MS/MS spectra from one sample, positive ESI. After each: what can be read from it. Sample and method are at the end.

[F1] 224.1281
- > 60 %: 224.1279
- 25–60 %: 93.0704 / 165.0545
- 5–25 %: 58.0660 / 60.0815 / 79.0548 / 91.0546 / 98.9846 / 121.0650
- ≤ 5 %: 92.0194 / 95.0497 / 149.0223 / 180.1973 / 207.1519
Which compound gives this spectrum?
Ion formula C12H18NO3+; adduct and structure open. (p = 1.00). RT = 8.3 min.
Peak formulas, by exact mass: m/z 224.1279 C12H18NO3+ precursor | m/z 165.0545 C9H9O3+ loss of C3H9N | m/z 121.0650 C8H9O+ | m/z 93.0704 C7H9+ | m/z 91.0546 C7H7+ | m/z 79.0548 C6H7+ | m/z 60.0815 C3H10N+ | m/z 58.0660 C3H8N+
Chance of each structure for C12H18NO3 [M]+: 10% tyrosine betaine, C[N+](C)(C)C(Cc1ccc(O)cc1)C(=O)O | 5% C[N+](C)(C)CC(OC(=O)O)c1ccccc1 (in silico) | 85% none of these

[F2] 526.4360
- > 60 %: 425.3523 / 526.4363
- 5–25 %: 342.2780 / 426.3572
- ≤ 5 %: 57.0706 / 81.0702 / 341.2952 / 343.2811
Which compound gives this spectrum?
Unassigned. RT = 8.4 min

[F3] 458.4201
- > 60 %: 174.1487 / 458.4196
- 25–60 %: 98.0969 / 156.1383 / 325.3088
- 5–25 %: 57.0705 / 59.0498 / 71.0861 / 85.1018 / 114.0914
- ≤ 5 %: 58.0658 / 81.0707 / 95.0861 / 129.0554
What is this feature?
Ion formula C27H56NO4+; adduct and structure open. (p = 0.98). RT = 8.5 min.
Peak formulas, by exact mass: m/z 458.4196 C27H56NO4+ precursor | m/z 174.1487 C9H20NO2+ | m/z 156.1383 C9H18NO+ | m/z 129.0554 C6H9O3+ | m/z 114.0914 C6H12NO+ | m/z 98.0969 C6H12N+ | m/z 95.0861 C7H11+ | m/z 85.1018 C6H13+ | m/z 81.0707 C6H9+ | m/z 71.0861 C5H11+ | m/z 59.0498 C3H7O+ | m/z 58.0658 C3H8N+ | m/z 57.0705 C4H9+

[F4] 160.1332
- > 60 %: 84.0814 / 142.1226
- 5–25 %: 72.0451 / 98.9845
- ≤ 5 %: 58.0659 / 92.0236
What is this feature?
Ion formula C8H18NO2+; adduct and structure open. (p = 1.00). RT = 8.7 min.
Peak formulas, by exact mass: m/z 142.1226 C8H16NO+ loss of H2O | m/z 84.0814 C5H10N+ loss of C3H8O2 | m/z 72.0451 C3H6NO+ loss of C5H12O

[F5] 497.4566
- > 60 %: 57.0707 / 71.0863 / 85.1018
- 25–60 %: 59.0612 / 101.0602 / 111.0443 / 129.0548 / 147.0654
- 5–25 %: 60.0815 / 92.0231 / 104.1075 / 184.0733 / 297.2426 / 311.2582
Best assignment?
Ion formula C31H61O4+; adduct and structure open. (p = 0.99). RT = 8.3 min.
Peak formulas, by exact mass: m/z 311.2582 C19H35O3+ | m/z 297.2426 C18H33O3+ | m/z 147.0654 C6H11O4+ | m/z 129.0548 C6H9O3+ | m/z 111.0443 C6H7O2+ | m/z 101.0602 C5H9O2+ | m/z 85.1018 C6H13+ | m/z 71.0863 C5H11+ | m/z 57.0707 C4H9+

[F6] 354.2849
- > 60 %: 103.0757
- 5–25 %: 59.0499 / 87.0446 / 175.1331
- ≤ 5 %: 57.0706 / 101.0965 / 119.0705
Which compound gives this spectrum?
Likely formula C17H36O6 ([M+NH4]+, ion C17H40NO6+). (p = 0.94). RT = 7.9 min.
Peak formulas, by exact mass: m/z 175.1331 C9H19O3+ | m/z 119.0705 C5H11O3+ | m/z 103.0757 C5H11O2+ | m/z 87.0446 C4H7O2+ | m/z 59.0499 C3H7O+ | m/z 57.0706 C4H9+
Chance of each structure for C17H36O6 [M+NH4]+: 42% CCCCOCCOCCOCOCCOCCOCCCC | 58% none of these

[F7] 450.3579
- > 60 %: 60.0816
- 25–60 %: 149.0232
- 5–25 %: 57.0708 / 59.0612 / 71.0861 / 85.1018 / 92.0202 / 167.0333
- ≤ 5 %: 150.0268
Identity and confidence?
Ion formula C27H48NO4+; adduct and structure open. Another ion of the same compound would help confirm this. (p = 0.96). RT = 8.2 min.
Peak formulas, by exact mass: m/z 149.0232 C8H5O3+ | m/z 85.1018 C6H13+ | m/z 71.0861 C5H11+ | m/z 57.0708 C4H9+

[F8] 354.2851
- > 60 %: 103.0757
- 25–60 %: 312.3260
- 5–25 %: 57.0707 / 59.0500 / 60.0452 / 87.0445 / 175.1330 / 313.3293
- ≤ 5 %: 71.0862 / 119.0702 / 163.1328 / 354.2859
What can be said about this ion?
Likely formula C17H36O6 ([M+NH4]+, ion C17H40NO6+). (p = 0.91). RT = 8.1 min.
Peak formulas, by exact mass: m/z 354.2859 C17H40NO6+ precursor | m/z 175.1330 C9H19O3+ | m/z 103.0757 C5H11O2+ | m/z 87.0445 C4H7O2+ | m/z 59.0500 C3H7O+ | m/z 57.0707 C4H9+
Chance of each structure for C17H36O6 [M+NH4]+: 41% CCCCOCCOCCOCOCCOCCOCCCC | 59% none of these

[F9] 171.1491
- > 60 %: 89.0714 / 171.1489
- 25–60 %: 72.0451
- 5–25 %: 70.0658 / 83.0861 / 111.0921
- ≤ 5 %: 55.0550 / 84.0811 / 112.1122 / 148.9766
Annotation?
Likely formula C9H18N2O ([M+H]+, ion C9H19N2O+). (p = 0.92). RT = 7.9 min.
Peak formulas, by exact mass: m/z 171.1489 C9H19N2O+ precursor | m/z 112.1122 C7H14N+ loss of C2H5NO | m/z 111.0921 C6H11N2+ loss of C3H8O | m/z 89.0714 C3H9N2O+ loss of C6H10 | m/z 83.0861 C6H11+ loss of C3H8N2O | m/z 72.0451 C3H6NO+ loss of C6H13N | m/z 70.0658 C4H8N+ | m/z 55.0550 C4H7+
Chance of each structure for C9H18N2O [M+H]+: 28% 3-Cyclohexyl-1,1-dimethylurea, CN(C)C(=O)NC1CCCCC1 | 72% none of these

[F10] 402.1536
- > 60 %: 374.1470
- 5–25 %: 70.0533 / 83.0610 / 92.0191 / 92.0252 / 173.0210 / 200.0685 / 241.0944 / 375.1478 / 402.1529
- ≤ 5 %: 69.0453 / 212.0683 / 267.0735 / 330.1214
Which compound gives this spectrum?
No confident match or formula. RT = 8.2 min

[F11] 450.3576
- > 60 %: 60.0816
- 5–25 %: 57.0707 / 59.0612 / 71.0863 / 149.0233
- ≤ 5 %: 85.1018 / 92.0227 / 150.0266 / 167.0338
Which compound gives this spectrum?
Ion formula C27H48NO4+; adduct and structure open. Another ion of the same compound would help confirm this. (p = 0.91). RT = 7.9 min.
Peak formulas, by exact mass: m/z 167.0338 C8H7O4+ | m/z 149.0233 C8H5O3+ | m/z 71.0863 C5H11+ | m/z 57.0707 C4H9+

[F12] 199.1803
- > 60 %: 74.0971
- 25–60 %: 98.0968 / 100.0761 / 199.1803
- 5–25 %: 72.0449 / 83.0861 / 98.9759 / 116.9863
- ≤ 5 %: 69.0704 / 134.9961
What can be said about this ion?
Likely formula C11H22N2O ([M+H]+, ion C11H23N2O+). (p = 0.97). RT = 8.4 min.
Peak formulas, by exact mass: m/z 199.1803 C11H23N2O+ precursor | m/z 100.0761 C5H10NO+ loss of C6H13N | m/z 98.0968 C6H12N+ | m/z 83.0861 C6H11+ | m/z 74.0971 C4H12N+ | m/z 72.0449 C3H6NO+
Chance of each structure for C11H22N2O [M+H]+: 14% 3-cyclohexyl-1,1-diethylurea, CCN(CC)C(=O)NC1CCCCC1 | 86% none of these

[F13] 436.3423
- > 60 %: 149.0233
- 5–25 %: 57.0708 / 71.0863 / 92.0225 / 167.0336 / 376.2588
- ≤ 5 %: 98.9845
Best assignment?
Likely formula C26H42O4 ([M+NH4]+, ion C26H46NO4+). Likely class: Benzene and substituted derivatives. (p = 0.91). RT = 8.1 min.
Peak formulas, by exact mass: m/z 167.0336 C8H7O4+ | m/z 149.0233 C8H5O3+ | m/z 71.0863 C5H11+ | m/z 57.0708 C4H9+
Chance of each structure for C26H42O4 [M+NH4]+: 11% Dinonyl phthalate, CCCCCCCCCOC(=O)c1ccccc1C(=O)OCCCCCCCCC | 5% Octyl decyl phthalate, CCCCCCCCCCOC(=O)c1ccccc1C(=O)OCCCCCCCC | 4% 1-O-heptyl 2-O-undecyl benzene-1,2-dicarboxylate, CCCCCCCCCCCOC(=O)c1ccccc1C(=O)OCCCCCCC | 3% bis(2-ethylheptyl) benzene-1,2-dicarboxylate, CCCCCC(CC)COC(=O)c1ccccc1C(=O)OCC(CC)CCCCC | 77% none of these

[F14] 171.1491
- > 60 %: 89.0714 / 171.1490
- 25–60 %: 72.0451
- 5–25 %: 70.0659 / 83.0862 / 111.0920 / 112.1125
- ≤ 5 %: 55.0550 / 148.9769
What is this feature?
Likely formula C9H18N2O ([M+H]+, ion C9H19N2O+). (p = 0.92). RT = 8.5 min.
Peak formulas, by exact mass: m/z 171.1490 C9H19N2O+ precursor | m/z 112.1125 C7H14N+ loss of C2H5NO | m/z 111.0920 C6H11N2+ loss of C3H8O | m/z 89.0714 C3H9N2O+ loss of C6H10 | m/z 83.0862 C6H11+ loss of C3H8N2O | m/z 72.0451 C3H6NO+ loss of C6H13N | m/z 70.0659 C4H8N+ | m/z 55.0550 C4H7+
Chance of each structure for C9H18N2O [M+H]+: 28% 3-Cyclohexyl-1,1-dimethylurea, CN(C)C(=O)NC1CCCCC1 | 72% none of these

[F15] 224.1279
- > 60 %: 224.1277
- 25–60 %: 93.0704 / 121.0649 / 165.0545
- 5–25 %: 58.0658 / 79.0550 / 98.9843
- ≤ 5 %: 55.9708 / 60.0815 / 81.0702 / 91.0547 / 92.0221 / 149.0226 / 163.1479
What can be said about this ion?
Ion formula C12H18NO3+; adduct and structure open. (p = 1.00). RT = 8.1 min.
Peak formulas, by exact mass: m/z 224.1277 C12H18NO3+ precursor | m/z 165.0545 C9H9O3+ loss of C3H9N | m/z 121.0649 C8H9O+ | m/z 93.0704 C7H9+ | m/z 91.0547 C7H7+ | m/z 81.0702 C6H9+ | m/z 79.0550 C6H7+ | m/z 60.0815 C3H10N+ | m/z 58.0658 C3H8N+
Chance of each structure for C12H18NO3 [M]+: 10% tyrosine betaine, C[N+](C)(C)C(Cc1ccc(O)cc1)C(=O)O | 5% C[N+](C)(C)CC(OC(=O)O)c1ccccc1 (in silico) | 85% none of these

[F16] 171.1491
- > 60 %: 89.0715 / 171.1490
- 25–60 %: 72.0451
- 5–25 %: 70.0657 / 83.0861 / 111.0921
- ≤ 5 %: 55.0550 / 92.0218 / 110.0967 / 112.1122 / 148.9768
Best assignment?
Likely formula C9H18N2O ([M+H]+, ion C9H19N2O+). (p = 0.92). RT = 8.2 min.
Peak formulas, by exact mass: m/z 171.1490 C9H19N2O+ precursor | m/z 112.1122 C7H14N+ loss of C2H5NO | m/z 111.0921 C6H11N2+ loss of C3H8O | m/z 110.0967 C7H12N+ loss of C2H7NO | m/z 89.0715 C3H9N2O+ loss of C6H10 | m/z 83.0861 C6H11+ loss of C3H8N2O | m/z 72.0451 C3H6NO+ loss of C6H13N | m/z 70.0657 C4H8N+
Chance of each structure for C9H18N2O [M+H]+: 28% 3-Cyclohexyl-1,1-dimethylurea, CN(C)C(=O)NC1CCCCC1 | 72% none of these

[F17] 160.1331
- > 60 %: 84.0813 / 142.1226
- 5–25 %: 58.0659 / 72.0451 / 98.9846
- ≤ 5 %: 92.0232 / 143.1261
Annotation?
Ion formula C8H18NO2+; adduct and structure open. (p = 1.00). RT = 8.1 min.
Peak formulas, by exact mass: m/z 142.1226 C8H16NO+ loss of H2O | m/z 84.0813 C5H10N+ loss of C3H8O2 | m/z 72.0451 C3H6NO+ loss of C5H12O | m/z 58.0659 C3H8N+

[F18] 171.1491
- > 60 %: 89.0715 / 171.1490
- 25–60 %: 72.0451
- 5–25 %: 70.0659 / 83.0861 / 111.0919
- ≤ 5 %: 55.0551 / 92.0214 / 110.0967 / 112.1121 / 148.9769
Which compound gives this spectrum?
Likely formula C9H18N2O ([M+H]+, ion C9H19N2O+). (p = 0.92). RT = 8.0 min.
Peak formulas, by exact mass: m/z 171.1490 C9H19N2O+ precursor | m/z 112.1121 C7H14N+ loss of C2H5NO | m/z 111.0919 C6H11N2+ loss of C3H8O | m/z 89.0715 C3H9N2O+ loss of C6H10 | m/z 83.0861 C6H11+ loss of C3H8N2O | m/z 72.0451 C3H6NO+ loss of C6H13N | m/z 70.0659 C4H8N+ | m/z 55.0551 C4H7+
Chance of each structure for C9H18N2O [M+H]+: 28% 3-Cyclohexyl-1,1-dimethylurea, CN(C)C(=O)NC1CCCCC1 | 72% none of these

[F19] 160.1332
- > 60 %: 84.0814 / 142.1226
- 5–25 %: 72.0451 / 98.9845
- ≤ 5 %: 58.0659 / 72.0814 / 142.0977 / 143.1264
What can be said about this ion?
Ion formula C8H18NO2+; adduct and structure open. (p = 1.00). RT = 8.4 min.
Peak formulas, by exact mass: m/z 142.1226 C8H16NO+ loss of H2O | m/z 84.0814 C5H10N+ loss of C3H8O2 | m/z 72.0814 C4H10N+ loss of C4H8O2 | m/z 72.0451 C3H6NO+ loss of C5H12O | m/z 58.0659 C3H8N+

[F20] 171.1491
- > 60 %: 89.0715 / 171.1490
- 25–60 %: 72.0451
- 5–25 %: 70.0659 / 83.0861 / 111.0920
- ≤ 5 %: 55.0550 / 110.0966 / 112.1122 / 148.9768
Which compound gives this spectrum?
Likely formula C9H18N2O ([M+H]+, ion C9H19N2O+). (p = 0.92). RT = 8.6 min.
Peak formulas, by exact mass: m/z 171.1490 C9H19N2O+ precursor | m/z 112.1122 C7H14N+ loss of C2H5NO | m/z 111.0920 C6H11N2+ loss of C3H8O | m/z 89.0715 C3H9N2O+ loss of C6H10 | m/z 83.0861 C6H11+ loss of C3H8N2O | m/z 72.0451 C3H6NO+ loss of C6H13N | m/z 70.0659 C4H8N+ | m/z 55.0550 C4H7+
Chance of each structure for C9H18N2O [M+H]+: 28% 3-Cyclohexyl-1,1-dimethylurea, CN(C)C(=O)NC1CCCCC1 | 72% none of these

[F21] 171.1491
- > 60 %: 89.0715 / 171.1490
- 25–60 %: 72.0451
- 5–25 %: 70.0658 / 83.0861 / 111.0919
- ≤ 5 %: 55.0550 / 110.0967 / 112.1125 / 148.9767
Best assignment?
Likely formula C9H18N2O ([M+H]+, ion C9H19N2O+). (p = 0.92). RT = 8.3 min.
Peak formulas, by exact mass: m/z 171.1490 C9H19N2O+ precursor | m/z 112.1125 C7H14N+ loss of C2H5NO | m/z 111.0919 C6H11N2+ loss of C3H8O | m/z 89.0715 C3H9N2O+ loss of C6H10 | m/z 83.0861 C6H11+ loss of C3H8N2O | m/z 72.0451 C3H6NO+ loss of C6H13N | m/z 70.0658 C4H8N+ | m/z 55.0550 C4H7+
Chance of each structure for C9H18N2O [M+H]+: 28% 3-Cyclohexyl-1,1-dimethylurea, CN(C)C(=O)NC1CCCCC1 | 72% none of these

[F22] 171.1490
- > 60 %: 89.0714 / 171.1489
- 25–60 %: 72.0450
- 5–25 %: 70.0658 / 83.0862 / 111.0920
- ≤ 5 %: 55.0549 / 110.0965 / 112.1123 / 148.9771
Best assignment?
Likely formula C9H18N2O ([M+H]+, ion C9H19N2O+). (p = 0.92). RT = 8.8 min.
Peak formulas, by exact mass: m/z 171.1489 C9H19N2O+ precursor | m/z 112.1123 C7H14N+ loss of C2H5NO | m/z 111.0920 C6H11N2+ loss of C3H8O | m/z 89.0714 C3H9N2O+ loss of C6H10 | m/z 83.0862 C6H11+ loss of C3H8N2O | m/z 72.0450 C3H6NO+ loss of C6H13N | m/z 70.0658 C4H8N+ | m/z 55.0549 C4H7+
Chance of each structure for C9H18N2O [M+H]+: 28% 3-Cyclohexyl-1,1-dimethylurea, CN(C)C(=O)NC1CCCCC1 | 72% none of these

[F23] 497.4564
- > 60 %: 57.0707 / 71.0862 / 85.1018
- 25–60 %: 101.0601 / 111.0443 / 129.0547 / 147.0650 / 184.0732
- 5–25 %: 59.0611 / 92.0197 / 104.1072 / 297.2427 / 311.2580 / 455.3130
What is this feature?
Ion formula C31H61O4+; adduct and structure open. (p = 0.99). RT = 7.9 min.
Peak formulas, by exact mass: m/z 311.2580 C19H35O3+ | m/z 297.2427 C18H33O3+ | m/z 147.0650 C6H11O4+ | m/z 129.0547 C6H9O3+ | m/z 111.0443 C6H7O2+ | m/z 101.0601 C5H9O2+ | m/z 85.1018 C6H13+ | m/z 71.0862 C5H11+ | m/z 57.0707 C4H9+

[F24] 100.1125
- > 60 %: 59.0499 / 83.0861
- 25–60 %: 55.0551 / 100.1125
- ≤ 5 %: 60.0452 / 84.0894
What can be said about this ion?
Ion formula C6H14N+; adduct and structure open. (p = 0.97). RT = 8.7 min.
Peak formulas, by exact mass: m/z 100.1125 C6H14N+ precursor | m/z 83.0861 C6H11+ loss of NH3 | m/z 55.0551 C4H7+ loss of C2H7N

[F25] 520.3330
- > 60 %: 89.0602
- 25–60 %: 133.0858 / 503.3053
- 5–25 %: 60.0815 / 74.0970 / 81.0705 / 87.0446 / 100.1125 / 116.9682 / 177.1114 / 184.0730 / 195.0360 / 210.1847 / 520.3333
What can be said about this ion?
Ion formula C22H50NO12+; adduct and structure open. Likely class: Organooxygen compounds. (p = 0.94). RT = 8.2 min.
Peak formulas, by exact mass: m/z 520.3333 C22H50NO12+ precursor | m/z 133.0858 C6H13O3+ | m/z 89.0602 C4H9O2+ | m/z 87.0446 C4H7O2+ | m/z 81.0705 C6H9+

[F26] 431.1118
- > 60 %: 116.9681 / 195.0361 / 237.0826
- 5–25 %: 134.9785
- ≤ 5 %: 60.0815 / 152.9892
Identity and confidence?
Unassigned. RT = 8.1 min

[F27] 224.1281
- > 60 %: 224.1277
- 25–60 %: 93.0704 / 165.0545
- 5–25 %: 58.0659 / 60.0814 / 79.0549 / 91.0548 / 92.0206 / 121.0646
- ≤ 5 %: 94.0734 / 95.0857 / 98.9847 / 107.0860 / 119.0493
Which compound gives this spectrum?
Ion formula C12H18NO3+; adduct and structure open. (p = 1.00). RT = 8.0 min.
Peak formulas, by exact mass: m/z 224.1277 C12H18NO3+ precursor | m/z 165.0545 C9H9O3+ loss of C3H9N | m/z 121.0646 C8H9O+ | m/z 119.0493 C8H7O+ | m/z 107.0860 C8H11+ | m/z 95.0857 C7H11+ | m/z 93.0704 C7H9+ | m/z 91.0548 C7H7+ | m/z 79.0549 C6H7+ | m/z 60.0814 C3H10N+ | m/z 58.0659 C3H8N+
Chance of each structure for C12H18NO3 [M]+: 10% tyrosine betaine, C[N+](C)(C)C(Cc1ccc(O)cc1)C(=O)O | 5% C[N+](C)(C)CC(OC(=O)O)c1ccccc1 (in silico) | 85% none of these

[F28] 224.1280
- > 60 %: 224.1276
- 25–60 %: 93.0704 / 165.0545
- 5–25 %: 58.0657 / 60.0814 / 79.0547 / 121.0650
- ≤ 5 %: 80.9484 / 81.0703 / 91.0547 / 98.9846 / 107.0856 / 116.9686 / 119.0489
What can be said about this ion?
Ion formula C12H18NO3+; adduct and structure open. (p = 1.00). RT = 8.5 min.
Peak formulas, by exact mass: m/z 224.1276 C12H18NO3+ precursor | m/z 165.0545 C9H9O3+ loss of C3H9N | m/z 121.0650 C8H9O+ | m/z 119.0489 C8H7O+ | m/z 107.0856 C8H11+ | m/z 93.0704 C7H9+ | m/z 91.0547 C7H7+ | m/z 81.0703 C6H9+ | m/z 79.0547 C6H7+ | m/z 60.0814 C3H10N+ | m/z 58.0657 C3H8N+
Chance of each structure for C12H18NO3 [M]+: 10% tyrosine betaine, C[N+](C)(C)C(Cc1ccc(O)cc1)C(=O)O | 5% C[N+](C)(C)CC(OC(=O)O)c1ccccc1 (in silico) | 85% none of these

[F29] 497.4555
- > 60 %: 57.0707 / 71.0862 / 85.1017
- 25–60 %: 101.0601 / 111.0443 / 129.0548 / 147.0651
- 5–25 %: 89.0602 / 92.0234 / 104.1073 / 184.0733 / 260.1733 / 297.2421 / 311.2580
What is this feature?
Ion formula C31H61O4+; adduct and structure open. Likely class: Fatty Acyls. (p = 0.99). RT = 8.8 min.
Peak formulas, by exact mass: m/z 147.0651 C6H11O4+ | m/z 129.0548 C6H9O3+ | m/z 111.0443 C6H7O2+ | m/z 101.0601 C5H9O2+ | m/z 85.1017 C6H13+ | m/z 71.0862 C5H11+ | m/z 57.0707 C4H9+

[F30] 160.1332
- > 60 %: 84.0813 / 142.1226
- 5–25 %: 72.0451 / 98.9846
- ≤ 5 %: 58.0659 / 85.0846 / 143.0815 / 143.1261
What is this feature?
Ion formula C8H18NO2+; adduct and structure open. (p = 1.00). RT = 8.0 min.
Peak formulas, by exact mass: m/z 142.1226 C8H16NO+ loss of H2O | m/z 84.0813 C5H10N+ loss of C3H8O2 | m/z 72.0451 C3H6NO+ loss of C5H12O | m/z 58.0659 C3H8N+

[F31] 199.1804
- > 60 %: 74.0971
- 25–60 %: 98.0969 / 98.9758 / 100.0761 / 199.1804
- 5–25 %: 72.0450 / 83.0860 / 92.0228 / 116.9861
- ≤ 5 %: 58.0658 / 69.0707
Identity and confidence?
Likely formula C11H22N2O ([M+H]+, ion C11H23N2O+). (p = 0.97). RT = 8.0 min.
Peak formulas, by exact mass: m/z 199.1804 C11H23N2O+ precursor | m/z 100.0761 C5H10NO+ loss of C6H13N | m/z 98.0969 C6H12N+ | m/z 83.0860 C6H11+ | m/z 74.0971 C4H12N+ | m/z 72.0450 C3H6NO+
Chance of each structure for C11H22N2O [M+H]+: 14% 3-cyclohexyl-1,1-diethylurea, CCN(CC)C(=O)NC1CCCCC1 | 86% none of these

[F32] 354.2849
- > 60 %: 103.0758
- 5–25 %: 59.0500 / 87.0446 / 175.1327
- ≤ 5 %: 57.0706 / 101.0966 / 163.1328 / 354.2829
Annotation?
Likely formula C17H36O6 ([M+NH4]+, ion C17H40NO6+). (p = 0.95). RT = 8.2 min.
Peak formulas, by exact mass: m/z 354.2829 C17H40NO6+ precursor | m/z 175.1327 C9H19O3+ | m/z 103.0758 C5H11O2+ | m/z 87.0446 C4H7O2+ | m/z 59.0500 C3H7O+
Chance of each structure for C17H36O6 [M+NH4]+: 42% CCCCOCCOCCOCOCCOCCOCCCC | 58% none of these

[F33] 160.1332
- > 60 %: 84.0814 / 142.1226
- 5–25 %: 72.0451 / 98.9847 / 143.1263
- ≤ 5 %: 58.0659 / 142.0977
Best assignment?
Ion formula C8H18NO2+; adduct and structure open. (p = 1.00). RT = 8.3 min.
Peak formulas, by exact mass: m/z 142.1226 C8H16NO+ loss of H2O | m/z 84.0814 C5H10N+ loss of C3H8O2 | m/z 72.0451 C3H6NO+ loss of C5H12O | m/z 58.0659 C3H8N+

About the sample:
Organism: Homo sapiens
Instrument: Q-Exactive MS
Study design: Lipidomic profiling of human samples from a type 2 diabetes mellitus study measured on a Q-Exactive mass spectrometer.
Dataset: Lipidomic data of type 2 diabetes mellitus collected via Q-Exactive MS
